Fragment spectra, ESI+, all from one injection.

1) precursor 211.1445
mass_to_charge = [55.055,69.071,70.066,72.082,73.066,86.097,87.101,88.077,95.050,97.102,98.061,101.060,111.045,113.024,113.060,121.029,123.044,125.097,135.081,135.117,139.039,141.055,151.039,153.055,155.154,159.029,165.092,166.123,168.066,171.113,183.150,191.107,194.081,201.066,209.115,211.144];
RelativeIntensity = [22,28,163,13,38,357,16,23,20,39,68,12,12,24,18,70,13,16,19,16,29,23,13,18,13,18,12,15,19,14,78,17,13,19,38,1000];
ann = ["","C5H9+","C4H8N+","","C4H9O+","C5H12N+","","C4H10NO+","C6H7O+","C7H13+","C5H8NO+","","","","C6H9O2+ loss of C5H10N2","","","C8H13O+ loss of C3H6N2O","C9H11O+ loss of C2H8N2O","C10H15+ loss of CH4N2O2","","","","","","","","C10H16NO+ loss of CH3NO","","","C10H19N2O+ loss of CO","","","","","precursor"]
Annotation: The ion is C11H19N2O2+. RT 5.2 min.
Possible structures for C11H18N2O2 [M+H]+ (probability): Cyclo(proline-leucine), CC(C)CC1NC(=O)C2CCCN2C1=O (21%) | something else (79%)

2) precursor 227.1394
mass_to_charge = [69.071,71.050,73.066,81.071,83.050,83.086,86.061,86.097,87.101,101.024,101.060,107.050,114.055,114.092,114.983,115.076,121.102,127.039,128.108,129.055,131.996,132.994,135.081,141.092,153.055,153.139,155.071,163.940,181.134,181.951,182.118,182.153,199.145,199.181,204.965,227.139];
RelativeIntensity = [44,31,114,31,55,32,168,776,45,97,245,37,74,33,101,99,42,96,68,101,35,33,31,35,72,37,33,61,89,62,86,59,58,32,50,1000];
ann = ["C5H9+","","C4H9O+","C6H9+","C5H7O+","C6H11+","C4H8NO+","C5H12N+","","C4H5O3+","C5H9O2+","C7H7O+","C5H8NO2+","C6H12NO+","","C6H11O2+","C9H13+","C6H7O3+","C7H14NO+ loss of C4H5NO2","C6H9O3+ loss of C5H10N2","","","","C8H13O2+ loss of C3H6N2O","C8H9O3+ loss of C3H10N2","C9H17N2+ loss of C2H2O3","C8H11O3+ loss of C3H8N2","","C10H17N2O+ loss of CH2O2","","C10H16NO2+ loss of CH3NO","","C10H19N2O2+ loss of CO","","","precursor"]
Annotation: Ion C11H19N2O3+, likely [M+H]+ of C11H18N2O3; structure open. Likely class: Carboxylic acids and derivatives. RT 5.0 min.

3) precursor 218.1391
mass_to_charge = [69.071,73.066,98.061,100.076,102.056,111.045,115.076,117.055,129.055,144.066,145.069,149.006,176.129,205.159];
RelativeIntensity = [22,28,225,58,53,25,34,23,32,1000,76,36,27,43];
ann = ["","","C5H8NO+","C5H10NO+","C4H8NO2+","","","","","C6H10NO3+ loss of C4H10O","","","",""]
Annotation: The ion is C10H20NO4+. RT 4.6 min.

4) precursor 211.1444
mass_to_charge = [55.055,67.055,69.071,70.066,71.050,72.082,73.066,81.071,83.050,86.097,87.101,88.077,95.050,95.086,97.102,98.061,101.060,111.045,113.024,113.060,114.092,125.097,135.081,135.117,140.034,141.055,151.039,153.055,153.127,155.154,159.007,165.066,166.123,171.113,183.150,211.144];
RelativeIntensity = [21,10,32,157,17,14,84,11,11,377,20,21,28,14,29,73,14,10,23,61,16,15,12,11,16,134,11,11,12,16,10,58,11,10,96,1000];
ann = ["C4H7+","","C5H9+","C4H8N+","C4H7O+","","C4H9O+","","","C5H12N+","","C4H10NO+","C6H7O+","","C7H13+","C5H8NO+","","","","C6H9O2+ loss of C5H10N2","C6H12NO+ loss of C5H7NO","","","","","","","","","C9H19N2+ loss of C2O2","","","","","C10H19N2O+ loss of CO","precursor"]
Annotation: Ion C11H19N2O2+, likely [M+H]+ of C11H18N2O2; structure open. Likely class: Carboxylic acids and derivatives. RT 5.0 min.
Possible structures for C11H18N2O2 [M+H]+ (probability): Cyclo(proline-leucine), CC(C)CC1NC(=O)C2CCCN2C1=O (44%) | something else (56%)

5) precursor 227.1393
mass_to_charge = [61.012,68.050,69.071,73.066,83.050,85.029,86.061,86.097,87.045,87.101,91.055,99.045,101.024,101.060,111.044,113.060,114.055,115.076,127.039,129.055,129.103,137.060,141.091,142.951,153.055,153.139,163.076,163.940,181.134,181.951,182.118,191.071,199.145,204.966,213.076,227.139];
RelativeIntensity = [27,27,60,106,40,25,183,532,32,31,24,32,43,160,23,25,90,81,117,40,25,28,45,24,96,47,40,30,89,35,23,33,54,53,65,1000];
ann = ["","C4H6N+","C5H9+","C4H9O+","C5H7O+","C4H5O2+","C4H8NO+","C5H12N+","C4H7O2+","","C7H7+","C5H7O2+","C4H5O3+","C5H9O2+","C6H7O2+","C6H9O2+","C5H8NO2+","C6H11O2+","C6H7O3+","C6H9O3+ loss of C5H10N2","C6H13N2O+ loss of C5H6O2","C8H9O2+ loss of C3H10N2O","C8H13O2+ loss of C3H6N2O","","C8H9O3+ loss of C3H10N2","C9H17N2+ loss of C2H2O3","C10H11O2+ loss of CH8N2O","","C10H17N2O+ loss of CH2O2","","C10H16NO2+ loss of CH3NO","","C10H19N2O2+ loss of CO","","","precursor"]
Annotation: Tentative composition C11H19N2O3+. RT 4.3 min.

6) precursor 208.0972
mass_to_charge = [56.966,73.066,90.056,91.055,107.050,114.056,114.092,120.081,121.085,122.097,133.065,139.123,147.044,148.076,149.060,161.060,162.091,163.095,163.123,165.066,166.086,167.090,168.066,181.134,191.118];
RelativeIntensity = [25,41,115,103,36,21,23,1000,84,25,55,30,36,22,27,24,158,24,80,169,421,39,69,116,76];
ann = ["","C4H9O+","C3H8NO2+","C7H7+","","","","C8H10N+ loss of C3H4O3","","","C9H9O+ loss of C2H5NO2","","","","","","C10H12NO+ loss of CH2O2","","","","C9H12NO2+ loss of C2H2O","","C8H10NO3+ loss of C3H4","",""]
Annotation: Tentative composition C11H14NO3+. RT 4.4 min.
Possible structures for C11H13NO3 [M+H]+ (probability): phenylacetylalanine, CC(NC(=O)Cc1ccccc1)C(=O)O (10%) | something else (90%)

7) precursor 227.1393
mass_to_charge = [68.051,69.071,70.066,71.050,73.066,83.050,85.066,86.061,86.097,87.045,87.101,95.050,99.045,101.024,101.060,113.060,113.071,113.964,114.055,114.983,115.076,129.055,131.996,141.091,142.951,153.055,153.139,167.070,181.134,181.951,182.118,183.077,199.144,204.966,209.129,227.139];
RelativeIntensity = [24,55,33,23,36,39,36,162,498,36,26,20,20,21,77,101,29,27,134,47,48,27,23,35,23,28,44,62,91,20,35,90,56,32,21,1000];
ann = ["C4H6N+","C5H9+","C4H8N+","C4H7O+","C4H9O+","C5H7O+","C5H9O+","C4H8NO+","C5H12N+","C4H7O2+","","C6H7O+","","C4H5O3+","C5H9O2+","C6H9O2+","C5H9N2O+","","C5H8NO2+","","C6H11O2+","C6H9O3+ loss of C5H10N2","","C8H13O2+ loss of C3H6N2O","","C8H9O3+ loss of C3H10N2","C9H17N2+ loss of C2H2O3","C9H11O3+ loss of C2H8N2","C10H17N2O+ loss of CH2O2","","C10H16NO2+ loss of CH3NO","C8H11N2O3+ loss of C3H8","C10H19N2O2+ loss of CO","","C11H17N2O2+ loss of H2O","precursor"]
Annotation: Ion C11H19N2O3+, likely [M+H]+ of C11H18N2O3; structure open. Likely class: Carboxylic acids and derivatives. RT 4.0 min.
Possible structures for C11H18N2O3 [M+H]+ (probability): CCC(C)C1NC(=O)C2C(O)CCN2C1=O (6%) | CC(C)CC1NC(=O)C2C(O)CCN2C1=O (4%) | something else (90%)

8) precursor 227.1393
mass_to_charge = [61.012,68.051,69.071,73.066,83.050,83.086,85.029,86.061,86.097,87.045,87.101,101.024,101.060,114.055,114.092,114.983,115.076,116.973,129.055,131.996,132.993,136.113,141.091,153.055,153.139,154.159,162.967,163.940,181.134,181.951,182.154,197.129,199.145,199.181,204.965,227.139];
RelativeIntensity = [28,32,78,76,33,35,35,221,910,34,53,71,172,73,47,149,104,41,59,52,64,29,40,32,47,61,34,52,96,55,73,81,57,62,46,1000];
ann = ["","","C5H9+","C4H9O+","","","","C4H8NO+","C5H12N+","","","C4H5O3+","C5H9O2+","C5H8NO2+","C6H12NO+","","C6H11O2+","","C6H9O3+ loss of C5H10N2","","","","C8H13O2+ loss of C3H6N2O","","C9H17N2+ loss of C2H2O3","","","","C10H17N2O+ loss of CH2O2","","","C10H17N2O2+ loss of CH2O","C10H19N2O2+ loss of CO","","","precursor"]
Annotation: Ion C11H19N2O3+, likely [M+H]+ of C11H18N2O3; structure open. Likely class: Carboxylic acids and derivatives. RT 4.7 min.
Possible structures for C11H18N2O3 [M+H]+ (probability): CCC(C)C1NC(=O)C2C(O)CCN2C1=O (6%) | CC(C)CC1NC(=O)C2C(O)CCN2C1=O (4%) | something else (90%)

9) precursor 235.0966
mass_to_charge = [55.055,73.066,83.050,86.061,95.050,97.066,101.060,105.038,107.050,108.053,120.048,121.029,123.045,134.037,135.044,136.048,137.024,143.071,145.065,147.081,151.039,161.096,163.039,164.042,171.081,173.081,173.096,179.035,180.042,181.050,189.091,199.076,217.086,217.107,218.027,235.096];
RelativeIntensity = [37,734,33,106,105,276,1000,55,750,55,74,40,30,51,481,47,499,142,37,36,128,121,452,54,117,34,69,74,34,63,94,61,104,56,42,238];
ann = ["","C4H9O+","","","C6H7O+","C6H9O+","C5H9O2+","","C7H7O+","","","C7H5O2+","","","C8H7O2+","","C7H5O3+ loss of C6H10O","","","","C8H7O3+ loss of C5H8O","C11H13O+ loss of C2H2O3","C9H7O3+ loss of C4H8O","","C12H11O+ loss of CH2O2 + H2O","","C12H13O+ loss of CH2O3","C9H7O4+ loss of C4H8","","C9H9O4+ loss of C4H6","C12H13O2+ loss of CH2O2","C13H11O2+ loss of 2 H2O","C13H13O3+ loss of H2O","","","precursor"]
Annotation: The ion is C13H15O4+. RT 4.8 min.

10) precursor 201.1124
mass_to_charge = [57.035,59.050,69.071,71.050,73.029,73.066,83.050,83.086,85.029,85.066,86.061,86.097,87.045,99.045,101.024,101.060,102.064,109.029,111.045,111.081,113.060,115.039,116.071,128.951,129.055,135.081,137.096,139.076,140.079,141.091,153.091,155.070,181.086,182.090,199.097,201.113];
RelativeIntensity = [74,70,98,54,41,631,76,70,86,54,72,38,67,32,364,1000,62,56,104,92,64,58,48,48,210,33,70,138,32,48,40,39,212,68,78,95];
ann = ["C3H5O+","C3H7O+","C5H9+","C4H7O+","C3H5O2+","C4H9O+","C5H7O+","C6H11+","C4H5O2+","C5H9O+","","","C4H7O2+","","C4H5O3+","C5H9O2+","","C6H5O2+ loss of C4H12O2","C6H7O2+ loss of C4H10O2","C7H11O+ loss of C3H6O3","C6H9O2+ loss of C4H8O2","C5H7O3+ loss of C5H10O","","","C6H9O3+ loss of C4H8O","","C9H13O+ loss of CH2O2 + H2O","C8H11O2+ loss of C2H6O2","","C8H13O2+ loss of C2H4O2","C9H13O2+ loss of CH4O2","","","","","precursor"]
Annotation: The ion is C10H17O4+. RT 4.7 min.

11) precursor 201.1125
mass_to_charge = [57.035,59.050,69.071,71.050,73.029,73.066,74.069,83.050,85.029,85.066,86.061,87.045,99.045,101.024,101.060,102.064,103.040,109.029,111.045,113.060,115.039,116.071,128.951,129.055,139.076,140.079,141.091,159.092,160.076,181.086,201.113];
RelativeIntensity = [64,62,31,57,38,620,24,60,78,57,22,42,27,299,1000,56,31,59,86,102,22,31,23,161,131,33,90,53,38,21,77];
ann = ["C3H5O+","C3H7O+","","C4H7O+","","C4H9O+","","C5H7O+","C4H5O2+","C5H9O+","","C4H7O2+","","C4H5O3+","C5H9O2+","","","C6H5O2+ loss of C4H12O2","C6H7O2+ loss of C4H10O2","C6H9O2+ loss of C4H8O2","","","","C6H9O3+ loss of C4H8O","C8H11O2+ loss of C2H6O2","","C8H13O2+ loss of C2H4O2","","","","precursor"]
Annotation: The ion is C10H17O4+. RT 4.5 min.

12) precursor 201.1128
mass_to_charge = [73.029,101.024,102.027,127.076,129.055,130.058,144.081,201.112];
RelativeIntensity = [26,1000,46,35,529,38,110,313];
ann = ["","C4H5O3+","","","C6H9O3+ loss of C4H8O","","","precursor"]
Annotation: The ion is C10H17O4+. RT 5.3 min.

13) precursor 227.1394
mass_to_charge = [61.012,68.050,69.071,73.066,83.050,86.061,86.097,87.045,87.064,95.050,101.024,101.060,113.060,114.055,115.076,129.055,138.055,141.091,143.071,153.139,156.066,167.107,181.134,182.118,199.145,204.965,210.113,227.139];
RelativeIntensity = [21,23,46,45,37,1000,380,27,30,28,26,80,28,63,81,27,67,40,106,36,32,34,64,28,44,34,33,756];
ann = ["","","C5H9+","C4H9O+","","C4H8NO+","C5H12N+","","","","","C5H9O2+","","C5H8NO2+","C6H11O2+","","C7H8NO2+ loss of C4H11NO","C8H13O2+ loss of C3H6N2O","","","","","C10H17N2O+ loss of CH2O2","","C10H19N2O2+ loss of CO","","","precursor"]
Annotation: Ion C11H19N2O3+, likely [M+H]+ of C11H18N2O3; structure open. RT 4.1 min.

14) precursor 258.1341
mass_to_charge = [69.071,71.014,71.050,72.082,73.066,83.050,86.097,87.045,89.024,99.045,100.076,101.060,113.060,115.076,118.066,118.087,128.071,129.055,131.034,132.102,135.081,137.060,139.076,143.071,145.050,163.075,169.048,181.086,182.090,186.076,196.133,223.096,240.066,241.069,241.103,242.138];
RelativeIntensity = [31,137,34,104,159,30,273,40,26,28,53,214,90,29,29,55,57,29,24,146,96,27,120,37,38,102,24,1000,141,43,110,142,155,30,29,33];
ann = ["","C3H3O2+","","","C4H9O+","","","","","","","C5H9O2+","C6H9O2+","","","","","","","","C9H11O+","","C8H11O2+","","","C10H11O2+ loss of C2H9NO3","","C10H13O3+ loss of C2H7NO2","","C8H12NO4+ loss of C4H8O","C11H18NO2+ loss of CH2O3","C12H15O4+ loss of H2O + NH3","","","",""]
Annotation: The ion is C12H20NO5+. RT 4.3 min.

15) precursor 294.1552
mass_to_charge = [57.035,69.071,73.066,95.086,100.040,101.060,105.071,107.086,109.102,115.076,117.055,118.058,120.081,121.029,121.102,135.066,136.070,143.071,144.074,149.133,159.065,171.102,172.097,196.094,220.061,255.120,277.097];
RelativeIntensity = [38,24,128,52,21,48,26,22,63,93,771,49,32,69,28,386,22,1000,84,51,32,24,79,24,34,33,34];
ann = ["","","C4H9O+","C7H11+","","C5H9O2+","","","C8H13+","C6H11O2+","C5H9O3+","","","C7H5O2+","","C5H11O4+","","","","C11H17+","","","C8H14NO3+","","","",""]
Annotation: Ion C12H24NO7+, likely [M+NH4]+ of C12H20O7; structure open. RT 5.2 min.

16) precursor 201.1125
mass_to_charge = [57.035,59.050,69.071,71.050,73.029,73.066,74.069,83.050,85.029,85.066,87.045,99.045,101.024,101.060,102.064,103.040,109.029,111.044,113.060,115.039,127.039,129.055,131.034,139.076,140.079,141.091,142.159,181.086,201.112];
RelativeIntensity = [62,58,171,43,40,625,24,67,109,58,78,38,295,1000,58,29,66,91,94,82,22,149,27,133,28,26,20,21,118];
ann = ["C3H5O+","C3H7O+","C5H9+","C4H7O+","C3H5O2+","C4H9O+","","C5H7O+","C4H5O2+","C5H9O+","C4H7O2+","","C4H5O3+","C5H9O2+","","","C6H5O2+ loss of C4H12O2","C6H7O2+ loss of C4H10O2","C6H9O2+ loss of C4H8O2","C5H7O3+ loss of C5H10O","","C6H9O3+ loss of C4H8O","","C8H11O2+ loss of C2H6O2","","","","","precursor"]
Annotation: The ion is C10H17O4+. RT 4.1 min.

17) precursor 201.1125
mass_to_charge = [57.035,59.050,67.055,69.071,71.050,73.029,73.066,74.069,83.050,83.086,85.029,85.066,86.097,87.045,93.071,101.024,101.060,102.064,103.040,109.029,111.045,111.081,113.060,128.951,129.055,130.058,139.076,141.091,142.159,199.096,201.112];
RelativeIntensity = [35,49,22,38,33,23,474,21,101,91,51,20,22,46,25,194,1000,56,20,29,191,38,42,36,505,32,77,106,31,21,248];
ann = ["","C3H7O+","","","","","C4H9O+","","C5H7O+","C6H11+","C4H5O2+","","","C4H7O2+","","C4H5O3+","C5H9O2+","","","","C6H7O2+ loss of C4H10O2","","C6H9O2+ loss of C4H8O2","","C6H9O3+ loss of C4H8O","","C8H11O2+ loss of C2H6O2","C8H13O2+ loss of C2H4O2","","","precursor"]
Annotation: The ion is C10H17O4+. RT 5.0 min.

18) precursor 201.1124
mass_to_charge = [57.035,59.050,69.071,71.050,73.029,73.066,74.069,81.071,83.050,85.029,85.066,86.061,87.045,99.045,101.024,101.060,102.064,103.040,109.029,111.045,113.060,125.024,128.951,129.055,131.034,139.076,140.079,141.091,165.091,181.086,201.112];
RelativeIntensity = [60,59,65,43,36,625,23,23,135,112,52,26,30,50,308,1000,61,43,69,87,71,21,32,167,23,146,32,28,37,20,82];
ann = ["C3H5O+","C3H7O+","C5H9+","C4H7O+","","C4H9O+","","","C5H7O+","C4H5O2+","C5H9O+","","","C5H7O2+","C4H5O3+","C5H9O2+","","C4H7O3+ loss of C6H10O","C6H5O2+ loss of C4H12O2","C6H7O2+ loss of C4H10O2","C6H9O2+ loss of C4H8O2","","","C6H9O3+ loss of C4H8O","","C8H11O2+ loss of C2H6O2","","","","","precursor"]
Annotation: The ion is C10H17O4+. RT 4.3 min.

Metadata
Organism: Fusarium fujikuroi
Instrument: Q Exactive
Medium: high-nitrogen ICI medium (60 mM NH4NO3)
Material: culture extract
Treatment: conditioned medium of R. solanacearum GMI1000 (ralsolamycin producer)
Title: Fusarium
Accession: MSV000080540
